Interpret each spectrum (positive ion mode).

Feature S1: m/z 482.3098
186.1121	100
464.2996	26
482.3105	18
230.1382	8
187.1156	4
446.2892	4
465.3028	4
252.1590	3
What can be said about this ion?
The ion is C26H44NO7+. Confidence 0.99. It comes off at 6.3 min.
Annotated peaks: 482.3105 precursor; 464.2996 C26H42NO6+ loss of H2O; 230.1382 C11H20NO4+; 186.1121 C9H16NO3+

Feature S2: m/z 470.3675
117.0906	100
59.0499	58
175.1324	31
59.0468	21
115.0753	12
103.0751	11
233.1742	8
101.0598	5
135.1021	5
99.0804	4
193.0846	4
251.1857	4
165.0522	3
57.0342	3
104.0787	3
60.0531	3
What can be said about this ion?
C23H52NO8+; most likely C23H48O8 as [M+NH4]+. No structure assigned. Class: Organooxygen compounds. Confidence 0.97. It comes off at 6.6 min.
Structure candidates for C23H48O8 [M+NH4]+, most likely first: 0.24 CCOC(C)COC(C)COC(C)COC(C)COC(C)COC(C)COC(C)CO; 0.22 CCOCC(C)OCC(C)OCC(C)OCC(C)OCC(C)OCC(C)OCC(C)O; 0.54 none of these
Annotated peaks: 233.1742 C12H25O4+; 193.0846 C11H13O3+; 175.1324 C9H19O3+; 135.1021 C6H15O3+; 117.0906 C6H13O2+; 115.0753 C6H11O2+; 103.0751 C5H11O2+; 101.0598 C5H9O2+; 99.0804 C6H11O+; 59.0499 C3H7O+

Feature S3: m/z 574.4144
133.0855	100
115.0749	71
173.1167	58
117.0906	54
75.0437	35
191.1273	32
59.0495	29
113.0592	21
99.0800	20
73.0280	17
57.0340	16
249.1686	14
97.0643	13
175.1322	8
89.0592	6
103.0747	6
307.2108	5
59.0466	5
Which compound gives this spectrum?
C27H60NO11+; most likely C27H56O11 as [M+NH4]+. No structure assigned. Confidence 0.95. It comes off at 6.6 min.
Annotated peaks: 307.2108 C15H31O6+; 249.1686 C12H25O5+; 191.1273 C9H19O4+; 175.1322 C9H19O3+; 173.1167 C9H17O3+; 133.0855 C6H13O3+; 117.0906 C6H13O2+; 115.0749 C6H11O2+; 113.0592 C6H9O2+; 103.0747 C5H11O2+; 99.0800 C6H11O+; 97.0643 C6H9O+; 89.0592 C4H9O2+; 75.0437 C3H7O2+; 73.0280 C3H5O2+; 59.0495 C3H7O+; 57.0340 C3H5O+

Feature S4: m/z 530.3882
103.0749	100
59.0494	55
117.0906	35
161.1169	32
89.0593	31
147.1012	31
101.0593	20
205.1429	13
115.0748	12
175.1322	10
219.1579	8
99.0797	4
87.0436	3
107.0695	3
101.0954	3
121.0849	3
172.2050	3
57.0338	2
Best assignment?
C25H56NO10+; most likely C25H52O10 as [M+NH4]+. No structure assigned. Class: Organooxygen compounds. Confidence 0.93. It comes off at 6.6 min.
Structure candidates for C25H52O10 [M+NH4]+, most likely first: 0.13 CC(CO)OCC(C)OCC(C)OCC(C)OCC(C)OCC(C)OCC(C)OCCOCCO (in silico); 0.87 none of these
Annotated peaks: 219.1579 C11H23O4+; 205.1429 C10H21O4+; 175.1322 C9H19O3+; 161.1169 C8H17O3+; 147.1012 C7H15O3+; 117.0906 C6H13O2+; 115.0748 C6H11O2+; 103.0749 C5H11O2+; 101.0593 C5H9O2+; 89.0593 C4H9O2+; 59.0494 C3H7O+

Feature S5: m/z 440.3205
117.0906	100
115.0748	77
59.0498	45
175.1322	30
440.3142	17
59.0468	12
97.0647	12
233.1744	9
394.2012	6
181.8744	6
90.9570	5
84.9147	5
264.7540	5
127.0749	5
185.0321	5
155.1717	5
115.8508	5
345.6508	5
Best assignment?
C21H46NO8+; most likely C21H42O8 as [M+NH4]+. No structure assigned. Class: Organooxygen compounds. Confidence 0.94. It comes off at 6.7 min.
Structure candidates for C21H42O8 [M+NH4]+, most likely first: 0.11 CC(O)COC(C)COC(C)COC(C)COC(C)COC(C)COCC1CO1 (in silico); 0.04 CC(CO)OCC(C)OCC(C)OCC(C)OCC(C)OCC(C)OCC1CO1 (in silico); 0.85 none of these
Annotated peaks: 233.1744 C12H25O4+; 175.1322 C9H19O3+; 127.0749 C7H11O2+; 117.0906 C6H13O2+; 115.0748 C6H11O2+; 97.0647 C6H9O+; 59.0498 C3H7O+

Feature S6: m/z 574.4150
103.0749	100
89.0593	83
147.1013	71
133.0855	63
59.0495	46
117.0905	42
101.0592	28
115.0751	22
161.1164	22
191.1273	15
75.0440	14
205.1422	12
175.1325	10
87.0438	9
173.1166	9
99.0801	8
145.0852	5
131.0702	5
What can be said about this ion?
C27H60NO11+; most likely C27H56O11 as [M+NH4]+. No structure assigned. Class: Organooxygen compounds. Confidence 0.94. It comes off at 6.7 min.
Annotated peaks: 205.1422 C10H21O4+; 191.1273 C9H19O4+; 175.1325 C9H19O3+; 173.1166 C9H17O3+; 161.1164 C8H17O3+; 147.1013 C7H15O3+; 145.0852 C7H13O3+; 133.0855 C6H13O3+; 131.0702 C6H11O3+; 117.0905 C6H13O2+; 115.0751 C6H11O2+; 103.0749 C5H11O2+; 101.0592 C5H9O2+; 99.0801 C6H11O+; 89.0593 C4H9O2+; 87.0438 C4H7O2+; 75.0440 C3H7O2+; 59.0495 C3H7O+

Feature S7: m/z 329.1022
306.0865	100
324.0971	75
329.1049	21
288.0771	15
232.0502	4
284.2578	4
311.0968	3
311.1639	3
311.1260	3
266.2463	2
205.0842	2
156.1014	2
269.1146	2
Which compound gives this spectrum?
Not annotated. It comes off at 6.7 min.

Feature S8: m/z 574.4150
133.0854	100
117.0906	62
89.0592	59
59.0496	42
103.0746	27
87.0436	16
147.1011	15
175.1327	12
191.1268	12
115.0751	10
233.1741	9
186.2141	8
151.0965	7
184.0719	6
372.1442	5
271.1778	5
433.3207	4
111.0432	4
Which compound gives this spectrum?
C27H60NO11+; most likely C27H56O11 as [M+NH4]+. No structure assigned. Class: Organooxygen compounds. Confidence 0.96. It comes off at 6.8 min.
Structure candidates for C27H56O11 [M+NH4]+, most likely first: 0.11 CC(CO)OCC(C)OCC(C)OCC(C)OCC(C)OCC(C)OCC(C)OCCOCCOCCO (in silico); 0.89 none of these
Annotated peaks: 233.1741 C12H25O4+; 191.1268 C9H19O4+; 175.1327 C9H19O3+; 151.0965 C6H15O4+; 147.1011 C7H15O3+; 133.0854 C6H13O3+; 117.0906 C6H13O2+; 115.0751 C6H11O2+; 111.0432 C6H7O2+; 103.0746 C5H11O2+; 89.0592 C4H9O2+; 87.0436 C4H7O2+; 59.0496 C3H7O+

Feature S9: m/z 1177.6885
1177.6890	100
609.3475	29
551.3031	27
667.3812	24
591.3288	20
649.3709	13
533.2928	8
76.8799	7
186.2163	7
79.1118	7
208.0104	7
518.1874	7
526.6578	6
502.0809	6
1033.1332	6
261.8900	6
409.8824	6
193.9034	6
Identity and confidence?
Not annotated. It comes off at 6.8 min.

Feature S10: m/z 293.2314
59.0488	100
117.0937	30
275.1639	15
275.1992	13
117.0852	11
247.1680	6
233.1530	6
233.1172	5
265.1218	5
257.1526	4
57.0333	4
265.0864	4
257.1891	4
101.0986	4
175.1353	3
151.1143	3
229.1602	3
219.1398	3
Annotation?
C15H33O5+; most likely C15H32O5 as [M+H]+. No structure assigned. Class: Organooxygen compounds. Confidence 0.95. It comes off at 7.1 min.
Structure candidates for C15H32O5 [M+H]+, most likely first: 0.12 CC(O)COC(C)COC(C)COC(C)COC(C)C; 0.05 CC(C)OC(C)COC(C)COC(C)COC(C)CO; 0.83 none of these
Annotated peaks: 59.0488 C3H7O+; 57.0333 C3H5O+

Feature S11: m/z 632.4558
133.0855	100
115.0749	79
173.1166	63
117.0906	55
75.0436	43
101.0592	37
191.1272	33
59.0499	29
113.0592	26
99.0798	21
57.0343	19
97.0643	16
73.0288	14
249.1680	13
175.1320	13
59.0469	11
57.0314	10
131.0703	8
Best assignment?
C30H66NO12+; most likely C30H62O12 as [M+NH4]+. No structure assigned. Confidence 0.93. It comes off at 7.1 min.
Annotated peaks: 249.1680 C12H25O5+; 191.1272 C9H19O4+; 175.1320 C9H19O3+; 173.1166 C9H17O3+; 133.0855 C6H13O3+; 131.0703 C6H11O3+; 117.0906 C6H13O2+; 115.0749 C6H11O2+; 113.0592 C6H9O2+; 101.0592 C5H9O2+; 99.0798 C6H11O+; 97.0643 C6H9O+; 75.0436 C3H7O2+; 73.0288 C3H5O2+; 59.0499 C3H7O+; 57.0343 C3H5O+

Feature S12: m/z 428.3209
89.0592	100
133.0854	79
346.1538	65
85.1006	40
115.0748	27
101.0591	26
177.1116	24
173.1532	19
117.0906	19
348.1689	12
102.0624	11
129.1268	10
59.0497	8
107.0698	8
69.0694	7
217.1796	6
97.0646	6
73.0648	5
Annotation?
C20H46NO8+; most likely C20H42O8 as [M+NH4]+. No structure assigned. Class: Organooxygen compounds. Confidence 0.94. It comes off at 7.3 min.
Structure candidates for C20H42O8 [M+NH4]+, most likely first: 0.47 CCCCCCOCCOCCOCCOCCOCCOCCOCCO; 0.12 CCC(C)CCOCCOCCOCCOCCOCCOCCOCCO; 0.41 none of these
Annotated peaks: 217.1796 C12H25O3+; 177.1116 C8H17O4+; 173.1532 C10H21O2+; 133.0854 C6H13O3+; 129.1268 C8H17O+; 117.0906 C6H13O2+; 115.0748 C6H11O2+; 107.0698 C4H11O3+; 101.0591 C5H9O2+; 97.0646 C6H9O+; 89.0592 C4H9O2+; 85.1006 C6H13+; 73.0648 C4H9O+; 69.0694 C5H9+; 59.0497 C3H7O+

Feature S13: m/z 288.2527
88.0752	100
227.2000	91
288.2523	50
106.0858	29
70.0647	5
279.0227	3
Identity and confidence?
Lauryl diethanolamide, CCCCCCCCCCCC(=O)N(CCO)CCO or a close isomer (C16H33NO3, [M+H]+). Class: Fatty Acyls. Confidence 0.96. It comes off at 8.0 min.
Structure candidates for C16H33NO3 [M+H]+, most likely first: 0.15 Lauryl diethanolamide, CCCCCCCCCCCC(=O)N(CCO)CCO; 0.85 none of these
Annotated peaks: 288.2523 precursor; 227.2000 C14H27O2+ loss of C2H7NO; 106.0858 C4H12NO2+ loss of C12H22O; 88.0752 C4H10NO+; 70.0647 C4H8N+

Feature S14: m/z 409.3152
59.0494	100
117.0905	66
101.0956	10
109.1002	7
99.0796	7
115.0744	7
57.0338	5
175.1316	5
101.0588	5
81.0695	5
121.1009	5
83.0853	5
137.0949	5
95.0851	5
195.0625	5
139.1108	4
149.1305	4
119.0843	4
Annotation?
C21H45O7+; most likely C21H44O7 as [M+H]+. No structure assigned. Class: Organooxygen compounds. Confidence 0.74. It comes off at 8.6 min.
Structure candidates for C21H44O7 [M+H]+, most likely first: 0.11 CC(O)COC(C)COC(C)COC(C)COC(C)COC(C)COC(C)C (in silico); 0.05 CC(C)OC(C)COC(C)COC(C)COC(C)COC(C)COC(C)CO; 0.04 COCCOC(C)COC(C)COC(C)COC(C)COC(C)COC(C)C; 0.03 CCCOC(C)COC(C)COC(C)COC(C)COC(C)COC(C)CO (in silico); 0.77 none of these
Annotated peaks: 175.1316 C9H19O3+; 139.1108 C9H15O+; 137.0949 C9H13O+; 121.1009 C9H13+; 119.0843 C9H11+; 117.0905 C6H13O2+; 115.0744 C6H11O2+; 109.1002 C8H13+; 101.0956 C6H13O+; 101.0588 C5H9O2+; 99.0796 C6H11O+; 95.0851 C7H11+; 83.0853 C6H11+; 81.0695 C6H9+; 59.0494 C3H7O+; 57.0338 C3H5O+

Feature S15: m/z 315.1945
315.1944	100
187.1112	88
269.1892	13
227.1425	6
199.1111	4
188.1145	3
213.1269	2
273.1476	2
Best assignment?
Neutral formula C20H26O3 ([M+H]+); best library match 1,4a-dimethyl-9-oxo-7-propan-2-yl-3,4,10,10a-tetrahydro-2H-phenanthrene-1-carboxylic acid, SMILES CC(C)c1ccc2c(c1)C(=O)CC1C(C)(C(=O)O)CCCC21C. (Prenol lipids). It comes off at 9.1 min.
Annotated peaks: 315.1944 precursor; 273.1476 C17H21O3+ loss of C3H6; 269.1892 C19H25O+ loss of CH2O2; 227.1425 C16H19O+ loss of C4H8O2; 213.1269 C15H17O+ loss of C5H10O2; 199.1111 C14H15O+ loss of C6H12O2; 187.1112 C13H15O+ loss of C7H12O2

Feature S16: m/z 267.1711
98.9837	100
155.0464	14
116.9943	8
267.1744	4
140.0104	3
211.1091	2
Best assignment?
Tributyl phosphate, CCCCOP(=O)(OCCCC)OCCCC; C12H27O4P, [M+H]+. No standard was run. Class: Organic phosphoric acids and derivatives. Confidence 0.90. It comes off at 9.3 min.
Structure candidates for C12H27O4P [M+H]+, most likely first: 0.90 Tributyl phosphate, CCCCOP(=O)(OCCCC)OCCCC; 0.10 none of these
Annotated peaks: 155.0464 C4H12O4P+ loss of C8H16; 98.9837 H4O4P+ loss of C12H24

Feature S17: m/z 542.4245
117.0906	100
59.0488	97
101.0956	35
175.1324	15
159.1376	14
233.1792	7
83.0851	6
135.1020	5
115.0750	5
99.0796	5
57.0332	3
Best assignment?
C27H60NO9+; most likely C27H56O9 as [M+NH4]+. No structure assigned. Class: Organooxygen compounds. Confidence 0.97. It comes off at 9.3 min.
Structure candidates for C27H56O9 [M+NH4]+, most likely first: 0.21 CCCOC(C)COC(C)COC(C)COC(C)COC(C)COC(C)COC(C)COC(C)CO; 0.15 CC(O)COC(C)COC(C)COC(C)COC(C)COC(C)COC(C)COC(C)COC(C)C (in silico); 0.64 none of these
Annotated peaks: 175.1324 C9H19O3+; 159.1376 C9H19O2+; 135.1020 C6H15O3+; 117.0906 C6H13O2+; 115.0750 C6H11O2+; 101.0956 C6H13O+; 99.0796 C6H11O+; 83.0851 C6H11+; 59.0488 C3H7O+

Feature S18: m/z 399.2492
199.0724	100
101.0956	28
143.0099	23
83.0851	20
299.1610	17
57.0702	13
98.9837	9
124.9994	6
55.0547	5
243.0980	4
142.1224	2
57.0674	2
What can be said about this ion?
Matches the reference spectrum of Tri(butoxyethyl)phosphate. Formula C18H39O7P, ion [M+H]+, structure CCCCOCCOP(=O)(OCCOCCCC)OCCOCCCC. Class: Organic acids and derivatives / Organic phosphoric acids and derivatives. It comes off at 9.6 min.
Annotated peaks: 299.1610 C12H28O6P+ loss of C6H12O; 243.0980 C8H20O6P+ loss of C10H20O; 199.0724 C6H16O5P+; 143.0099 C2H8O5P+; 124.9994 C2H6O4P+; 101.0956 C6H13O+; 98.9837 H4O4P+; 83.0851 C6H11+; 57.0702 C4H9+

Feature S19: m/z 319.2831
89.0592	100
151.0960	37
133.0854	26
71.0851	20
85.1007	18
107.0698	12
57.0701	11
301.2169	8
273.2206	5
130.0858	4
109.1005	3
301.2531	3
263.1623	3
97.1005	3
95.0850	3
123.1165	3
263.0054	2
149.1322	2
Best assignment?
Level 2: Triethylene Glycol Monododecyl Ether | C18H38O4 | [M+H]+ | CCCCCCCCCCCCOCCOCCOCCO Chain isomers are possible. It comes off at 9.6 min.
Annotated peaks: 151.0960 C6H15O4+ loss of C12H24; 107.0698 C4H11O3+; 97.1005 C7H13+; 85.1007 C6H13+; 71.0851 C5H11+; 57.0701 C4H9+

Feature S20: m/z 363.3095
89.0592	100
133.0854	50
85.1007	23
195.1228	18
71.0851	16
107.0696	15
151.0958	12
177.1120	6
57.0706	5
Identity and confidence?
The ion is C20H43O5+. Class: Organooxygen compounds. Confidence 1.00. It comes off at 9.8 min.
Annotated peaks: 195.1228 C8H19O5+ loss of C12H24; 151.0958 C6H15O4+; 107.0696 C4H11O3+; 85.1007 C6H13+; 71.0851 C5H11+; 57.0706 C4H9+

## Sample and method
Source given for the study: environmental samples
Mass spectrometer: LTQ Orbitrap Elite
Material: sea spray aerosol on filter
Title: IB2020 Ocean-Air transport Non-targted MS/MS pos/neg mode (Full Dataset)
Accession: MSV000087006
